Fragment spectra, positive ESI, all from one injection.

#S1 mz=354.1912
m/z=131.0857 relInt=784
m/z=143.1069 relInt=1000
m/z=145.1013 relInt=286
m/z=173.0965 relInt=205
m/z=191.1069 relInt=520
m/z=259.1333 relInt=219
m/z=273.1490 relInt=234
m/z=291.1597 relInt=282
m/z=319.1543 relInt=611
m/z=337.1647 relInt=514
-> C18H28NO6+; most likely C18H24O6 as [M+NH4]+. No structure assigned. Estimated probability 0.98. Eluted at 433 s.
Peak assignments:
  131.0857: C10H11+
  143.1069: C8H15O2+
  145.1013: C11H13+
  173.0965: C12H13O+
  191.1069: C12H15O2+
  259.1333: C16H19O3+ loss of C2H9NO3
  273.1490: C17H21O3+ loss of CH7NO3
  291.1597: C17H23O4+ loss of CH5NO2
  319.1543: C18H23O5+ loss of H2O + NH3
  337.1647: C18H25O6+ loss of NH3

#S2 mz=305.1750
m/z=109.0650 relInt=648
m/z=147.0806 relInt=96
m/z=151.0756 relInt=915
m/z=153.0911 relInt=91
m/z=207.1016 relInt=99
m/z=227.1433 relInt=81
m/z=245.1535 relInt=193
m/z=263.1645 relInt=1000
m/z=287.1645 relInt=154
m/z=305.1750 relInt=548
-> The ion is C18H25O4+. Estimated probability 1.00. Eluted at 429 s.
Peak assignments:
  109.0650: C7H9O+
  147.0806: C10H11O+
  151.0756: C9H11O2+
  153.0911: C9H13O2+
  207.1016: C12H15O3+ loss of C6H10O
  227.1433: C16H19O+ loss of C2H6O3
  245.1535: C16H21O2+ loss of C2H4O2
  263.1645: C16H23O3+ loss of C2H2O
  287.1645: C18H23O3+ loss of H2O
  305.1750: precursor

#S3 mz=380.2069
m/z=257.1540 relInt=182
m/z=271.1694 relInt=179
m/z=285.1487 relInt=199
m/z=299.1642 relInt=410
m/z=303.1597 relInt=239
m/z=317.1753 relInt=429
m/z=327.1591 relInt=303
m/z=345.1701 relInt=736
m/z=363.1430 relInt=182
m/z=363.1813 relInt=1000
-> C20H30NO6+; most likely C20H26O6 as [M+NH4]+. No structure assigned. Estimated probability 0.97. Eluted at 430 s.
Peak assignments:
  257.1540: C17H21O2+
  271.1694: C18H23O2+
  285.1487: C18H21O3+ loss of C2H9NO3
  299.1642: C19H23O3+ loss of CH7NO3
  303.1597: C18H23O4+ loss of C2H7NO2
  317.1753: C19H25O4+ loss of CH5NO2
  327.1591: C20H23O4+ loss of 2 H2O + NH3
  345.1701: C20H25O5+ loss of H2O + NH3
  363.1813: C20H27O6+ loss of NH3

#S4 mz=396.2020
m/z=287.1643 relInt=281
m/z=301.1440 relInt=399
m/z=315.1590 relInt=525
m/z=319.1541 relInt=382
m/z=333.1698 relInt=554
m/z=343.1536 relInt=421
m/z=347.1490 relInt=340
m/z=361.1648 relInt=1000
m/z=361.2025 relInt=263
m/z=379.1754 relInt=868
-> C20H30NO7+; most likely C20H26O7 as [M+NH4]+. No structure assigned. Estimated probability 0.97. Eluted at 427 s.
Peak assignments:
  287.1643: C18H23O3+
  301.1440: C18H21O4+ loss of C2H9NO3
  315.1590: C19H23O4+ loss of CH7NO3
  319.1541: C18H23O5+ loss of C2H7NO2
  333.1698: C19H25O5+ loss of CH5NO2
  343.1536: C20H23O5+ loss of 2 H2O + NH3
  347.1490: C19H23O6+ loss of CH7NO
  361.1648: C20H25O6+ loss of H2O + NH3
  379.1754: C20H27O7+ loss of NH3

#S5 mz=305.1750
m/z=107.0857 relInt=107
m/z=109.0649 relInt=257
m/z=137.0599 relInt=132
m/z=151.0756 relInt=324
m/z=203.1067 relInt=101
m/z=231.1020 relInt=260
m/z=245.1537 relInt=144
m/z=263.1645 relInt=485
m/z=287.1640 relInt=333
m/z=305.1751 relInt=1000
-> The ion is C18H25O4+. Estimated probability 1.00. Eluted at 435 s.
Peak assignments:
  107.0857: C8H11+
  109.0649: C7H9O+
  137.0599: C8H9O2+
  151.0756: C9H11O2+
  203.1067: C13H15O2+
  231.1020: C14H15O3+ loss of C4H10O
  245.1537: C16H21O2+ loss of C2H4O2
  263.1645: C16H23O3+ loss of C2H2O
  287.1640: C18H23O3+ loss of H2O
  305.1751: precursor

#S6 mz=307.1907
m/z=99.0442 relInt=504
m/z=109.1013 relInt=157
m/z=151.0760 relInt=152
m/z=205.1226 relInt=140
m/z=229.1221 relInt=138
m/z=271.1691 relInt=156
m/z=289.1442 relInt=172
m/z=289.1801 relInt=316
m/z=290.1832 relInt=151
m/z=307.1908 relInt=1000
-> The ion is C18H27O4+. Estimated probability 1.00. Eluted at 428 s.
Peak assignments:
  99.0442: C5H7O2+
  109.1013: C8H13+
  151.0760: C9H11O2+
  205.1226: C13H17O2+
  229.1221: C15H17O2+ loss of C3H10O2
  271.1691: C18H23O2+ loss of 2 H2O
  289.1801: C18H25O3+ loss of H2O
  307.1908: precursor

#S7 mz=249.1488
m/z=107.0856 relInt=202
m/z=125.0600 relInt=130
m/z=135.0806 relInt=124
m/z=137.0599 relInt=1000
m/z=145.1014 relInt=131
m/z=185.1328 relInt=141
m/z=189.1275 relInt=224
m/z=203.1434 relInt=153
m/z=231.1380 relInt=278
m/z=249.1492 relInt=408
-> C15H21O3+; most likely C15H20O3 as [M+H]+. No structure assigned. Estimated probability 0.80. Eluted at 435 s.
Peak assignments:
  107.0856: C8H11+
  125.0600: C7H9O2+
  135.0806: C9H11O+
  137.0599: C8H9O2+
  145.1014: C11H13+
  185.1328: C14H17+ loss of CH2O2 + H2O
  189.1275: C13H17O+ loss of C2H4O2
  203.1434: C14H19O+ loss of CH2O2
  231.1380: C15H19O2+ loss of H2O
  249.1492: precursor

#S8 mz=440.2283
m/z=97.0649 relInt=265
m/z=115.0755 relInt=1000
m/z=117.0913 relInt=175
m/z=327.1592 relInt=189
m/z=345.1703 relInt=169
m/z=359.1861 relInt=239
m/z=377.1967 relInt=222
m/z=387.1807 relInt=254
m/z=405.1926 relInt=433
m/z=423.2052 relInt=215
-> C22H34NO8+; most likely C22H30O8 as [M+NH4]+. No structure assigned. Estimated probability 0.95. Eluted at 433 s.
Peak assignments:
  97.0649: C6H9O+
  115.0755: C6H11O2+
  117.0913: C6H13O2+
  327.1592: C20H23O4+
  345.1703: C20H25O5+ loss of C2H9NO3
  359.1861: C21H27O5+ loss of CH7NO3
  377.1967: C21H29O6+ loss of CH5NO2
  387.1807: C22H27O6+ loss of 2 H2O + NH3
  405.1926: C22H29O7+ loss of H2O + NH3

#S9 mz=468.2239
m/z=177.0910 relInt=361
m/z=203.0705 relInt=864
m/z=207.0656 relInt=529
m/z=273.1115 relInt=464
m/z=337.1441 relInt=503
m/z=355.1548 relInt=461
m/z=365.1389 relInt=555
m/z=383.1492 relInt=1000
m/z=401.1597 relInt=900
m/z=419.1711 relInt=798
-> C23H34NO9+; most likely C23H30O9 as [M+NH4]+. No structure assigned. Estimated probability 0.99. Eluted at 430 s.
Peak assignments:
  177.0910: C11H13O2+
  203.0705: C12H11O3+
  207.0656: C11H11O4+
  337.1441: C21H21O4+
  355.1548: C21H23O5+
  365.1389: C22H21O5+
  383.1492: C22H23O6+ loss of CH11NO3
  401.1597: C22H25O7+ loss of CH9NO2
  419.1711: C22H27O8+ loss of CH7NO

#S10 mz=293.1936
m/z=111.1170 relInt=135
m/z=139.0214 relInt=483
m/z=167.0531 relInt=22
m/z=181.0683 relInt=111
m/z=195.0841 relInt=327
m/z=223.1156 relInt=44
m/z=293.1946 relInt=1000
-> The ion is C18H29OS+. Estimated probability 0.99. Eluted at 432 s.
Peak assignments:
  111.1170: C8H15+
  139.0214: C7H7OS+
  167.0531: C9H11OS+
  181.0683: C10H13OS+
  195.0841: C11H15OS+ loss of C7H14
  223.1156: C13H19OS+ loss of C5H10
  293.1946: precursor

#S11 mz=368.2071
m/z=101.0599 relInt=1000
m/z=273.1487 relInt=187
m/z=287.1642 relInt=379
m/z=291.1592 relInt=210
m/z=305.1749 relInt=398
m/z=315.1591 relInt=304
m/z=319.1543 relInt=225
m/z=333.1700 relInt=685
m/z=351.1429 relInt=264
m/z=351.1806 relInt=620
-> C19H30NO6+; most likely C19H26O6 as [M+NH4]+. No structure assigned. Estimated probability 0.98. Eluted at 429 s.
Peak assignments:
  101.0599: C5H9O2+
  273.1487: C17H21O3+ loss of C2H9NO3
  287.1642: C18H23O3+ loss of CH7NO3
  291.1592: C17H23O4+ loss of C2H7NO2
  305.1749: C18H25O4+ loss of CH5NO2
  315.1591: C19H23O4+ loss of 2 H2O + NH3
  319.1543: C18H23O5+ loss of CH7NO
  333.1700: C19H25O5+ loss of H2O + NH3
  351.1806: C19H27O6+ loss of NH3

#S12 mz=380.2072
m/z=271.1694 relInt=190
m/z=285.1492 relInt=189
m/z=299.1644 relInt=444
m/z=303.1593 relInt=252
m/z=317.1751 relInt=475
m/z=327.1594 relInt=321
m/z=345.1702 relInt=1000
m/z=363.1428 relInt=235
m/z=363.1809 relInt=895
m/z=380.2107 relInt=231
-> C20H30NO6+; most likely C20H26O6 as [M+NH4]+. No structure assigned. Estimated probability 0.96. Eluted at 437 s.
Peak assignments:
  271.1694: C18H23O2+
  285.1492: C18H21O3+ loss of C2H9NO3
  299.1644: C19H23O3+ loss of CH7NO3
  303.1593: C18H23O4+ loss of C2H7NO2
  317.1751: C19H25O4+ loss of CH5NO2
  327.1594: C20H23O4+ loss of 2 H2O + NH3
  345.1702: C20H25O5+ loss of H2O + NH3
  363.1809: C20H27O6+ loss of NH3
  380.2107: precursor

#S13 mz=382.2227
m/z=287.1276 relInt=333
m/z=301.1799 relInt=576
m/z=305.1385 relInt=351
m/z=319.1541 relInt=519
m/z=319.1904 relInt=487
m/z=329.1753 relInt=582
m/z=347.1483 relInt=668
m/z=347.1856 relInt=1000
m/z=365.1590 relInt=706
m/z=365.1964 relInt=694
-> C20H32NO6+; most likely C20H28O6 as [M+NH4]+. No structure assigned. Estimated probability 0.97. Eluted at 436 s.
Peak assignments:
  287.1276: C17H19O4+ loss of C3H13NO2
  301.1799: C19H25O3+ loss of CH7NO3
  305.1385: C17H21O5+ loss of C3H11NO
  319.1541: C18H23O5+ loss of C2H9NO
  319.1904: C19H27O4+ loss of CH5NO2
  329.1753: C20H25O4+ loss of 2 H2O + NH3
  347.1856: C20H27O5+ loss of H2O + NH3
  365.1964: C20H29O6+ loss of NH3

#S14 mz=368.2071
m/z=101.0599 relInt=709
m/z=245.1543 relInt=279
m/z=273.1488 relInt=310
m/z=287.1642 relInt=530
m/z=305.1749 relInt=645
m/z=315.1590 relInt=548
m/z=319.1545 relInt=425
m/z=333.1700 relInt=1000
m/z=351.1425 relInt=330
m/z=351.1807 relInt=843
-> C19H30NO6+; most likely C19H26O6 as [M+NH4]+. No structure assigned. Estimated probability 0.97. Eluted at 435 s.
Peak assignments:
  101.0599: C5H9O2+
  245.1543: C16H21O2+
  273.1488: C17H21O3+ loss of C2H9NO3
  287.1642: C18H23O3+ loss of CH7NO3
  305.1749: C18H25O4+ loss of CH5NO2
  315.1590: C19H23O4+ loss of 2 H2O + NH3
  319.1545: C18H23O5+ loss of CH7NO
  333.1700: C19H25O5+ loss of H2O + NH3
  351.1807: C19H27O6+ loss of NH3

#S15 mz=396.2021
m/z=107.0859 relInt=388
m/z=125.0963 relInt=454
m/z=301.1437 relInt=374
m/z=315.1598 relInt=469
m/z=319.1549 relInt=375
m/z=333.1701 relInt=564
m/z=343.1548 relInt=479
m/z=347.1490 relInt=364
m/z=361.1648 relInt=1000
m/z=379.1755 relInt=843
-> C20H30NO7+; most likely C20H26O7 as [M+NH4]+. No structure assigned. Estimated probability 0.96. Eluted at 434 s.
Peak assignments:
  107.0859: C8H11+
  125.0963: C8H13O+
  301.1437: C18H21O4+ loss of C2H9NO3
  315.1598: C19H23O4+ loss of CH7NO3
  319.1549: C18H23O5+ loss of C2H7NO2
  333.1701: C19H25O5+ loss of CH5NO2
  343.1548: C20H23O5+ loss of 2 H2O + NH3
  347.1490: C19H23O6+ loss of CH7NO
  361.1648: C20H25O6+ loss of H2O + NH3
  379.1755: C20H27O7+ loss of NH3

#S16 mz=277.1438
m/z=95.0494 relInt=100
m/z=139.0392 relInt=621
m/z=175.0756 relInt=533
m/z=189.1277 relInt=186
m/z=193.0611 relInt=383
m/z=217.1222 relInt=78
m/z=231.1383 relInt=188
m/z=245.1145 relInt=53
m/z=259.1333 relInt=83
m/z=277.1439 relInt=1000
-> The ion is C16H21O4+. Estimated probability 1.00. Eluted at 436 s.
Peak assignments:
  95.0494: C6H7O+
  139.0392: C7H7O3+
  175.0756: C11H11O2+
  189.1277: C13H17O+ loss of C3H4O3
  217.1222: C14H17O2+ loss of C2H4O2
  231.1383: C15H19O2+ loss of CH2O2
  259.1333: C16H19O3+ loss of H2O
  277.1439: precursor

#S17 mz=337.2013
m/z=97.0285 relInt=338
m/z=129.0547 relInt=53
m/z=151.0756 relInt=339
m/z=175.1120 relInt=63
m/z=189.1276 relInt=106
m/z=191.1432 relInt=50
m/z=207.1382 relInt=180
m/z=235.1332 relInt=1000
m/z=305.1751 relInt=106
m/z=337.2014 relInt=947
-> C19H29O5+; most likely C19H28O5 as [M+H]+. No structure assigned. Estimated probability 0.83. Eluted at 436 s.
Peak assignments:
  97.0285: C5H5O2+
  129.0547: C6H9O3+
  151.0756: C9H11O2+
  175.1120: C12H15O+
  189.1276: C13H17O+
  191.1432: C13H19O+
  207.1382: C13H19O2+
  235.1332: C14H19O3+
  305.1751: C18H25O4+ loss of CH4O
  337.2014: precursor

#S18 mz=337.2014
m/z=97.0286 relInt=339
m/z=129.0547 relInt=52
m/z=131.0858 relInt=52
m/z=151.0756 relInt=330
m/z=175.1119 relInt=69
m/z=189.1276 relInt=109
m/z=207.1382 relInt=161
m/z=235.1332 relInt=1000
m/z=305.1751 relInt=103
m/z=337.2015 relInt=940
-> C19H29O5+; most likely C19H28O5 as [M+H]+. No structure assigned. Estimated probability 0.83. Eluted at 430 s.
Peak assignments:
  97.0286: C5H5O2+
  129.0547: C6H9O3+
  131.0858: C10H11+
  151.0756: C9H11O2+
  175.1119: C12H15O+
  189.1276: C13H17O+
  207.1382: C13H19O2+
  235.1332: C14H19O3+
  305.1751: C18H25O4+ loss of CH4O
  337.2015: precursor

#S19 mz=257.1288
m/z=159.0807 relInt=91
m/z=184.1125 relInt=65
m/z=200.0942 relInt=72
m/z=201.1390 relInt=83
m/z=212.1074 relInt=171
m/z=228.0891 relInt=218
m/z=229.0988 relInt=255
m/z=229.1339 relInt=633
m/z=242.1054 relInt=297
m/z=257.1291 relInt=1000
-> The ion is C15H17N2O2+. Estimated probability 1.00. Eluted at 428 s.
Peak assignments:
  159.0807: C11H11O+ loss of C4H6N2O
  184.1125: C13H14N+ loss of C2H3NO2
  200.0942: C12H12N2O+•
  201.1390: C13H17N2+ loss of C2O2
  212.1074: C14H14NO+ loss of CH3NO
  228.0891: C13H12N2O2+•
  229.1339: C14H17N2O+ loss of CO
  242.1054: C14H14N2O2+•
  257.1291: precursor

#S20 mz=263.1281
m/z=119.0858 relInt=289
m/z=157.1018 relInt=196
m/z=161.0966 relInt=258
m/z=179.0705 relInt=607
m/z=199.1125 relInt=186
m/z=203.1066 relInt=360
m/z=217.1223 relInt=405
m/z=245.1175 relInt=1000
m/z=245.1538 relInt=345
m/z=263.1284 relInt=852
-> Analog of Terrecyclic Acid (C=C1C(=O)CC2C3CCC(C(=O)O)C12CC3(C)C); mass difference +13.9793, +O -H2. So [M+H]+ of C15H18O4. The link is tentative. Eluted at 431 s.
Peak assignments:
  119.0858: C9H11+
  157.1018: C12H13+
  161.0966: C11H13O+
  179.0705: C10H11O3+ loss of C5H8O
  199.1125: C14H15O+ loss of CH2O2 + H2O
  203.1066: C13H15O2+ loss of C2H4O2
  217.1223: C14H17O2+ loss of CH2O2
  245.1175: C15H17O3+ loss of H2O
  263.1284: precursor

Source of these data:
Source given for the study: Ocean Environmental Samples
Mass spectrometer: Q Exactive
Method: Q Exactive
Dataset: 220420 EcoHABMBARI0421 EnvMetabOrbi
Keywords: Ocean
